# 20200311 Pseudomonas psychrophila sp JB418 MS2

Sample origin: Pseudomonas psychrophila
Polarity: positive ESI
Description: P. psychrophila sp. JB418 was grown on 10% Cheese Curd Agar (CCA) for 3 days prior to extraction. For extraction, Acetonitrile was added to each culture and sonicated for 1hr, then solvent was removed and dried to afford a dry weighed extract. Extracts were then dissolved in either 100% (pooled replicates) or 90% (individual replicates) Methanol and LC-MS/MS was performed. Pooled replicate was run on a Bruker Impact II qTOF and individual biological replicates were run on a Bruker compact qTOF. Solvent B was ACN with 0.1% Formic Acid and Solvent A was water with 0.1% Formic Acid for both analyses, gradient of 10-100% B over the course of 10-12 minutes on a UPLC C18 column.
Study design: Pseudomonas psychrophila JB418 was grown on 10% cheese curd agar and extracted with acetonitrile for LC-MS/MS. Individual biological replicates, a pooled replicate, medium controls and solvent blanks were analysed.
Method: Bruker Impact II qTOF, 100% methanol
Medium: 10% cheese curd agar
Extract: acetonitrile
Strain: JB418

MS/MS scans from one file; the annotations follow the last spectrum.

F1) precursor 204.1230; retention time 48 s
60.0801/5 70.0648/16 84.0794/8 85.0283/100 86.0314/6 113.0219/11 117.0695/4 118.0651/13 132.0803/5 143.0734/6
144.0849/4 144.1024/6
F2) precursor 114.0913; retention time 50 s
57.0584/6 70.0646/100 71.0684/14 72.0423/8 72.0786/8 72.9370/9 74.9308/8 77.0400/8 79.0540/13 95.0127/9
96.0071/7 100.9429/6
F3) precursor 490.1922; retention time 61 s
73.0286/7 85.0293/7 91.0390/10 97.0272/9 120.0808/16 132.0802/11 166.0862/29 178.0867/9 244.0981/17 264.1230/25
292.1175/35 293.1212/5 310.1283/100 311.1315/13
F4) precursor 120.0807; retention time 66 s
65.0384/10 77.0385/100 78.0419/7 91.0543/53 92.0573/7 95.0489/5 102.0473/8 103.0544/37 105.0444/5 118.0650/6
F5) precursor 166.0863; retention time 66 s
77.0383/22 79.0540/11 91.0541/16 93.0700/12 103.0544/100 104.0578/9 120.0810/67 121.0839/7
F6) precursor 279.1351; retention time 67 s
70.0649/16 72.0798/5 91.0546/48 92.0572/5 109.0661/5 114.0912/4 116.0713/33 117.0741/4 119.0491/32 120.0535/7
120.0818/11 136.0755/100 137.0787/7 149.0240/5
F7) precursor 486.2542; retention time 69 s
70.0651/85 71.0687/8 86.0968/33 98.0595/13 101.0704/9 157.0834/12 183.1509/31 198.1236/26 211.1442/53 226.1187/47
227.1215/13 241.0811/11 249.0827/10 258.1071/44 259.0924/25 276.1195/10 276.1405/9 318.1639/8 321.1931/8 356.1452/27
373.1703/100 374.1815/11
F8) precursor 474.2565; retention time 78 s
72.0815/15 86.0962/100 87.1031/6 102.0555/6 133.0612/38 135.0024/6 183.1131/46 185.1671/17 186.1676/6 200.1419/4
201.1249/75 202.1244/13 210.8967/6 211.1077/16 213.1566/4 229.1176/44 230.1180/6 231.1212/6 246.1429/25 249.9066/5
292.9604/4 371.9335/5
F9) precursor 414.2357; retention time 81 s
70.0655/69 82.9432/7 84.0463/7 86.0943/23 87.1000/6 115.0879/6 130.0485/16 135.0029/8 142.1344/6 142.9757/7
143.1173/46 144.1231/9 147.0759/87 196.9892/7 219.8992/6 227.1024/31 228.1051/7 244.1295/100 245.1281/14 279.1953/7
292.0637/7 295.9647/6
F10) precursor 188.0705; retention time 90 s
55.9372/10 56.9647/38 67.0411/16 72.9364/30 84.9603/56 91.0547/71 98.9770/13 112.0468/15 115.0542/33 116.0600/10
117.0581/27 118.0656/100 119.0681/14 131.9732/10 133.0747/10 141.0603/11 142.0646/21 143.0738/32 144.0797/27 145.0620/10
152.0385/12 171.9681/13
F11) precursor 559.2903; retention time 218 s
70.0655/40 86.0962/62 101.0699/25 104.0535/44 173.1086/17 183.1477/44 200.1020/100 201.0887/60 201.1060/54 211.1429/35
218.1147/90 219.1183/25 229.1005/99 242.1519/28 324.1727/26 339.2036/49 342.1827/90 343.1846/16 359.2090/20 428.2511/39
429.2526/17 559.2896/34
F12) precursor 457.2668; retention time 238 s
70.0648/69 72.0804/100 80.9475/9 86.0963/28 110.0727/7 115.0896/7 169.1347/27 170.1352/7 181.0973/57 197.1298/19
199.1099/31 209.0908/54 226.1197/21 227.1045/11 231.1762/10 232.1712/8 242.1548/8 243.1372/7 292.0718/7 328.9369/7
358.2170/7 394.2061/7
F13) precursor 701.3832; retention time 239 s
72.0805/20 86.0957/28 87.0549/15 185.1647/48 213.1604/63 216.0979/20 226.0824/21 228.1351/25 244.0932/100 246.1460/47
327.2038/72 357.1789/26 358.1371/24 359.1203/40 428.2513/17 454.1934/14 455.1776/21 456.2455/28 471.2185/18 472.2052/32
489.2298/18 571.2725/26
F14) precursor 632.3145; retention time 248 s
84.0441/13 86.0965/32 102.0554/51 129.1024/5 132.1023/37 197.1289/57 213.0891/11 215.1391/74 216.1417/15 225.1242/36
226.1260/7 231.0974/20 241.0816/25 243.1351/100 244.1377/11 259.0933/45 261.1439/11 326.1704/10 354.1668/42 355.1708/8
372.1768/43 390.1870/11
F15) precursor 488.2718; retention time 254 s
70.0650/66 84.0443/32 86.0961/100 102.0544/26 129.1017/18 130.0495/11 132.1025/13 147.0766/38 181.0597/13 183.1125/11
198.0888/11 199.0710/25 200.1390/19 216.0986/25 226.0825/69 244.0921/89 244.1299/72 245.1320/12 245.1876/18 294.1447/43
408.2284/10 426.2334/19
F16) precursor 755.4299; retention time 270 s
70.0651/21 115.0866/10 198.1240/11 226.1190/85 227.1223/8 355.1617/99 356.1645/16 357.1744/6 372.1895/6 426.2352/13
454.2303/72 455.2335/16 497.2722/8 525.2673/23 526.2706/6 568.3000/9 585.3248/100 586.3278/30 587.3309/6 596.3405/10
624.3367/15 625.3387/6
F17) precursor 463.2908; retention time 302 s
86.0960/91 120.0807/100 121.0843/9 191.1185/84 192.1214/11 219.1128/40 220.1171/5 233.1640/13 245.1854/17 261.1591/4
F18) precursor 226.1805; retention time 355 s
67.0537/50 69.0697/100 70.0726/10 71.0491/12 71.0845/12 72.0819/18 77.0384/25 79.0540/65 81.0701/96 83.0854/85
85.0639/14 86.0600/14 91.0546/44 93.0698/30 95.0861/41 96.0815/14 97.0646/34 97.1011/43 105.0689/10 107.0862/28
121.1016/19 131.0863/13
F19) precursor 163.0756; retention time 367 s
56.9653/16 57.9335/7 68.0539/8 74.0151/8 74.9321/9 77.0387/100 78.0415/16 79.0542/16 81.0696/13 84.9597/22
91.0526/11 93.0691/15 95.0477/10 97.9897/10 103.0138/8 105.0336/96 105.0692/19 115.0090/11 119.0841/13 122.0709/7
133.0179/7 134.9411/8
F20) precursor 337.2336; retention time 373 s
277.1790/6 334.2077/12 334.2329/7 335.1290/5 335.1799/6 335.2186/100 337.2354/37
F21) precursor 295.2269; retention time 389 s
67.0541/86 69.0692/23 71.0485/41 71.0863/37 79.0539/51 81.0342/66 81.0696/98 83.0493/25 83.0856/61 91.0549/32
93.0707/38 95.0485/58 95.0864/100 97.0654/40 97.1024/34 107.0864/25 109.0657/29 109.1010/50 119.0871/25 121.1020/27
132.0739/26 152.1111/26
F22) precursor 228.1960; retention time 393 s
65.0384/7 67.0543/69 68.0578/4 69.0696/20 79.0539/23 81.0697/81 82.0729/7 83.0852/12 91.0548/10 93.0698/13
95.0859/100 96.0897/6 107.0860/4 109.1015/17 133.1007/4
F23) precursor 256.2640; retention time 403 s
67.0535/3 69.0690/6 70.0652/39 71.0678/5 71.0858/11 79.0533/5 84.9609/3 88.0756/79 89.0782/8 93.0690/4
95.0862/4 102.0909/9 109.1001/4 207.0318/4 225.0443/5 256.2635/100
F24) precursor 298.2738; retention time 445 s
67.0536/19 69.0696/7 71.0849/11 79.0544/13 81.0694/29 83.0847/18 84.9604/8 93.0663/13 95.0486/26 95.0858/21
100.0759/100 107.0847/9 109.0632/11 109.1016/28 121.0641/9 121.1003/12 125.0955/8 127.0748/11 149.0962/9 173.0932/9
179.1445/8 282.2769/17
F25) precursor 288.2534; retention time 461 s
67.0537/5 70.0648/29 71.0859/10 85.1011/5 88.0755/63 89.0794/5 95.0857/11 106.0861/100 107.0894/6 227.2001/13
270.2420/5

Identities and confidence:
F1 (204.1230): Ion formula C9H18NO4+; adduct and structure open.
Peaks: 60.0801: C3H10N+; 70.0648: C4H8N+; 85.0283: C4H5O2+; 118.0651: C8H8N+ (loss of CH10O4); 132.0803: C9H10N+ (loss of H8O4); 144.1024: C7H14NO2+ (loss of C2H4O2)
F2 (114.0913): Likely formula C6H11NO ([M+H]+, ion C6H12NO+). (p = 0.95).
Peaks: 70.0646: C4H8N+ (loss of C2H4O); 79.0540: C6H7+ (loss of H2O + NH3)
Structure candidates for C6H11NO [M+H]+, most likely first: 2,4,5-trimethyl-2,5-dihydro-1,3-oxazole, CC1=NC(C)OC1C 0.13; not listed 0.87
F3 (490.1922): Ion formula C21H32NO12+; adduct and structure open.
Peaks: 73.0286: C3H5O2+; 85.0293: C4H5O2+; 91.0390: C3H7O3+; 97.0272: C5H5O2+; 120.0808: C8H10N+; 132.0802: C9H10N+; 166.0862: C9H12NO2+; 178.0867: C10H12NO2+; 244.0981: C14H14NO3+; 264.1230: C14H18NO4+; 292.1175: C15H18NO5+; 310.1283: C15H20NO6+
F4 (120.0807): Ion formula C8H10N+; adduct and structure open. (p = 0.92).
Peaks: 65.0384: C5H5+ (loss of C3H5N); 77.0385: C6H5+ (loss of C2H5N); 91.0543: C7H7+ (loss of CH3N); 103.0544: C8H7+ (loss of NH3)
F5 (166.0863): Level 2: Phenylalanine | C9H11NO2 | [M+H]+ | NC(Cc1ccccc1)C(=O)O.
Peaks: 77.0383: C6H5+ phenyl; 79.0540: C6H7+ (loss of C3H5NO2); 91.0541: C7H7+ benzyl/tropylium; 93.0700: C7H9+ (loss of C2H3NO2); 103.0544: C8H7+ (loss of CH5NO2); 120.0810: C8H10N+ phenylalanine immonium
F6 (279.1351): Level 3: C14H18N2O4 | [M+H]+ | tyrosyl-proline or isomer | NC(Cc1ccc(O)cc1)C(=O)N1CCCC1C(=O)O.
Peaks: 70.0649: C4H8N+; 91.0546: C7H7+; 116.0713: C5H10NO2+; 119.0491: C8H7O+; 136.0755: C8H10NO+
F7 (486.2542): Likely formula C21H35N5O8 ([M+H]+, ion C21H36N5O8+).
Peaks: 70.0651: C4H8N+; 86.0968: C5H12N+; 98.0595: C5H8NO+; 101.0704: C4H9N2O+; 198.1236: C9H16N3O2+; 211.1442: C11H19N2O2+; 226.1187: C10H16N3O3+; 241.0811: C10H13N2O5+; 249.0827: C7H13N4O6+; 258.1071: C10H16N3O5+; 259.0924: C10H15N2O6+; 276.1195: C10H18N3O6+; 321.1931: C16H25N4O3+; 356.1452: C15H22N3O7+; 373.1703: C15H25N4O7+
Structure candidates for C21H35N5O8 [M+H]+, most likely first: CCC(C)C(N)C(=O)N1CCCC1C(=O)NC(CCC(N)=O)C(=O)NC(CCC(=O)O)C(=O)O (in silico) 0.07; CC(C)CC(N)C(=O)N1CCCC1C(=O)NC(CCC(N)=O)C(=O)NC(CCC(=O)O)C(=O)O (in silico) 0.03; not listed 0.90
F8 (474.2565): Likely formula C20H35N5O8 ([M+H]+, ion C20H36N5O8+).
Peaks: 72.0815: C4H10N+; 86.0962: C5H12N+; 102.0555: C4H8NO2+; 133.0612: C4H9N2O3+; 135.0024: C2H3N2O5+; 183.1131: C9H15N2O2+; 200.1419: C14H18N+; 201.1249: C12H15N3+•; 211.1077: C10H15N2O3+; 229.1176: C10H17N2O4+
Structure candidates for C20H35N5O8 [M+H]+, most likely first: CC(C)CC(NC(=O)C(NC(=O)C(N)CCC(=O)O)C(C)C)C(=O)NC(CC(N)=O)C(=O)O (in silico) 0.18; CCC(C)C(NC(=O)C(NC(=O)C(N)CCC(=O)O)C(C)C)C(=O)NC(CC(N)=O)C(=O)O (in silico) 0.04; not listed 0.78
F9 (414.2357): Likely formula C18H31N5O6 ([M+H]+, ion C18H32N5O6+). (p = 0.94).
Peaks: 70.0655: C4H8N+; 135.0029: C2H3N2O5+; 142.1344: C7H16N3+; 143.1173: C7H15N2O+; 147.0759: C5H11N2O3+; 227.1024: C10H15N2O4+; 244.1295: C10H18N3O4+
Structure candidates for C18H31N5O6 [M+H]+, most likely first: CC(C)CC(NC(=O)CN)C(=O)N1CCCC1C(=O)NC(CCC(N)=O)C(=O)O (in silico) 0.06; CCC(C)C(NC(=O)CN)C(=O)N1CCCC1C(=O)NC(CCC(N)=O)C(=O)O (in silico) 0.05; not listed 0.89
F10 (188.0705): Ion formula C11H10NO2+; adduct and structure open.
Peaks: 91.0547: C7H7+ (loss of C4H3NO2); 115.0542: C9H7+ (loss of C2H3NO2); 117.0581: C8H7N+•; 118.0656: C8H8N+ (loss of C3H2O2); 142.0646: C10H8N+ (loss of CH2O2); 143.0738: C10H9N+•; 144.0797: C10H10N+ (loss of CO2)
F11 (559.2903): Likely formula C24H42N6O7S ([M+H]+, ion C24H43N6O7S+).
Peaks: 70.0655: C4H8N+; 86.0962: C5H12N+; 104.0535: C4H10NS+; 200.1020: C8H14N3O3+; 201.0887: C9H9N6+; 201.1060: C9H17N2OS+; 211.1429: C11H19N2O2+; 324.1727: C16H26N3O2S+; 559.2896: precursor
Structure candidates for C24H42N6O7S [M+H]+, most likely first: CCC(C)C(NC(=O)C1CCCN1C(=O)C(N)CCSC)C(=O)NC(CCC(N)=O)C(=O)NC(C)C(=O)O 0.29; CSCCC(N)C(=O)N1CCCC1C(=O)NC(CC(C)C)C(=O)NC(CCC(N)=O)C(=O)NC(C)C(=O)O (in silico) 0.05; not listed 0.66
F12 (457.2668): Likely formula C21H36N4O7 ([M+H]+, ion C21H37N4O7+).
Peaks: 70.0648: C4H8N+; 72.0804: C4H10N+; 86.0963: C5H12N+; 181.0973: C9H13N2O2+; 199.1099: C12H13N3+•; 209.0908: C10H13N2O3+; 227.1045: C13H13N3O+•; 242.1548: C16H20NO+; 243.1372: C16H19O2+
Structure candidates for C21H36N4O7 [M+H]+, most likely first: CC(C)CC(NC(=O)C(NC(=O)C1CCCN1C(=O)C(N)CCC(=O)O)C(C)C)C(=O)O (in silico) 0.13; CCC(C)C(NC(=O)C(NC(=O)C1CCCN1C(=O)C(N)CCC(=O)O)C(C)C)C(=O)O (in silico) 0.06; not listed 0.81
F13 (701.3832): Likely formula C30H52N8O11 ([M+H]+, ion C30H53N8O11+). (p = 0.97).
Peaks: 72.0805: C4H10N+; 86.0957: C5H12N+; 87.0549: C3H7N2O+; 185.1647: C10H21N2O+; 213.1604: C11H21N2O2+; 228.1351: C10H18N3O3+; 454.1934: C19H28N5O8+; 455.1776: C19H27N4O9+; 472.2052: C19H30N5O9+
F14 (632.3145): Likely formula C27H45N5O12 ([M+H]+, ion C27H46N5O12+). (p = 0.99).
Peaks: 84.0441: C4H6NO+; 86.0965: C5H12N+; 102.0554: C4H8NO2+; 129.1024: C6H13N2O+; 132.1023: C6H14NO2+; 197.1289: C10H17N2O2+; 213.0891: C12H11N3O+•; 215.1391: C10H19N2O3+; 225.1242: C11H17N2O3+; 231.0974: C9H15N2O5+; 241.0816: C10H13N2O5+; 243.1351: C11H19N2O4+; 259.0933: C10H15N2O6+; 261.1439: C11H21N2O5+; 326.1704: C15H24N3O5+; 354.1668: C16H24N3O6+; 372.1768: C16H26N3O7+; 390.1870: C16H28N3O8+
F15 (488.2718): Likely formula C21H37N5O8 ([M+H]+, ion C21H38N5O8+). (p = 0.91).
Peaks: 70.0650: C4H8N+; 84.0443: C4H6NO+; 86.0961: C5H12N+; 102.0544: C4H8NO2+; 129.1017: C6H13N2O+; 130.0495: C5H8NO3+; 132.1025: C6H14NO2+; 147.0766: C5H11N2O3+; 181.0597: C8H9N2O3+; 183.1125: C9H15N2O2+; 199.0710: C8H11N2O4+; 200.1390: C9H18N3O2+; 216.0986: C8H14N3O4+; 226.0825: C9H12N3O4+; 244.0921: C9H14N3O5+; 244.1299: C10H18N3O4+; 245.1876: C15H23N3+•; 294.1447: C14H20N3O4+; 426.2334: C19H32N5O6+ (loss of C2H6O2)
F16 (755.4299): Likely formula C34H58N8O11 ([M+H]+, ion C34H59N8O11+).
Peaks: 70.0651: C4H8N+; 115.0866: C5H11N2O+; 198.1240: C9H16N3O2+; 226.1190: C10H16N3O3+
F17 (463.2908): Likely formula C24H38N4O5 ([M+H]+, ion C24H39N4O5+).
Peaks: 86.0960: C5H12N+; 120.0807: C8H10N+; 191.1185: C11H15N2O+; 219.1128: C12H15N2O2+; 233.1640: C14H21N2O+; 245.1854: C12H25N2O3+; 261.1591: C15H21N2O2+
Structure candidates for C24H38N4O5 [M+H]+, most likely first: CC(C)CC(NC(=O)C(CC(C)C)NC(=O)C(Cc1ccccc1)NC(=O)C(C)N)C(=O)O (in silico) 0.14; CCC(C)C(NC(=O)C(CC(C)C)NC(=O)C(Cc1ccccc1)NC(=O)C(C)N)C(=O)O (in silico) 0.04; not listed 0.82
F18 (226.1805): Ion formula C13H24NO2+; adduct and structure open. (p = 1.00).
Peaks: 67.0537: C5H7+; 69.0697: C5H9+; 71.0491: C4H7O+; 71.0845: C5H11+; 77.0384: C6H5+; 79.0540: C6H7+; 81.0701: C6H9+; 83.0854: C6H11+; 85.0639: C5H9O+; 86.0600: C4H8NO+; 91.0546: C7H7+; 93.0698: C7H9+; 95.0861: C7H11+; 96.0815: C6H10N+; 97.0646: C6H9O+; 97.1011: C7H13+; 105.0689: C8H9+; 107.0862: C8H11+; 121.1016: C9H13+; 131.0863: C10H11+ (loss of C3H13NO2)
F19 (163.0756): Likely formula C10H10O2 ([M+H]+, ion C10H11O2+). (p = 1.00).
Peaks: 77.0387: C6H5+ (loss of C4H6O2); 79.0542: C6H7+ (loss of C4H4O2); 81.0696: C6H9+ (loss of C4H2O2); 93.0691: C7H9+ (loss of C3H2O2); 105.0336: C7H5O+ (loss of C3H6O); 105.0692: C8H9+ (loss of C2H2O2)
Structure candidates for C10H10O2 [M+H]+, most likely first: Allyl benzoate, C=CCOC(=O)c1ccccc1 0.33; Benzoylacetone, CC(=O)CC(=O)c1ccccc1 0.13; cyclopropyl benzoate, O=C(OC1CC1)c1ccccc1 0.07; not listed 0.47
F20 (337.2336): No confident match or formula.
F21 (295.2269): Ion formula C18H31O3+; adduct and structure open.
Peaks: 67.0541: C5H7+; 69.0692: C5H9+; 71.0485: C4H7O+; 71.0863: C5H11+; 79.0539: C6H7+; 81.0342: C5H5O+; 81.0696: C6H9+; 83.0493: C5H7O+; 83.0856: C6H11+; 91.0549: C7H7+; 93.0707: C7H9+; 95.0485: C6H7O+; 95.0864: C7H11+; 97.0654: C6H9O+; 107.0864: C8H11+; 109.0657: C7H9O+; 109.1010: C8H13+; 121.1020: C9H13+
F22 (228.1960): Ion formula C13H26NO2+; adduct and structure open. (p = 1.00).
Peaks: 65.0384: C5H5+; 67.0543: C5H7+; 69.0696: C5H9+; 79.0539: C6H7+; 81.0697: C6H9+; 83.0852: C6H11+; 91.0548: C7H7+; 93.0698: C7H9+; 95.0859: C7H11+; 107.0860: C8H11+; 109.1015: C8H13+; 133.1007: C10H13+ (loss of C3H13NO2)
F23 (256.2640): Likely formula C16H33NO ([M+H]+, ion C16H34NO+). (p = 0.93).
Peaks: 67.0535: C5H7+; 69.0690: C5H9+; 70.0652: C4H8N+; 71.0858: C5H11+; 79.0533: C6H7+; 88.0756: C4H10NO+; 93.0690: C7H9+; 95.0862: C7H11+; 102.0909: C5H12NO+; 109.1001: C8H13+; 256.2635: precursor
F24 (298.2738): Ion formula C18H36NO2+; adduct and structure open.
Peaks: 67.0536: C5H7+; 69.0696: C5H9+; 71.0849: C5H11+; 79.0544: C6H7+; 81.0694: C6H9+; 83.0847: C6H11+; 95.0486: C6H7O+; 95.0858: C7H11+; 107.0847: C8H11+; 109.1016: C8H13+; 121.0641: C8H9O+; 121.1003: C9H13+; 125.0955: C8H13O+; 127.0748: C7H11O2+; 149.0962: C10H13O+
F25 (288.2534): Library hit: Lauryl diethanolamide; C16H33NO3; [M+H]+; CCCCCCCCCCCC(=O)N(CCO)CCO. Chain isomers are possible.
Peaks: 67.0537: C5H7+; 70.0648: C4H8N+; 71.0859: C5H11+; 85.1011: C6H13+; 88.0755: C4H10NO+; 95.0857: C7H11+; 106.0861: C4H12NO2+; 227.2001: C14H27O2+ (loss of C2H7NO); 270.2420: C16H32NO2+ (loss of H2O)
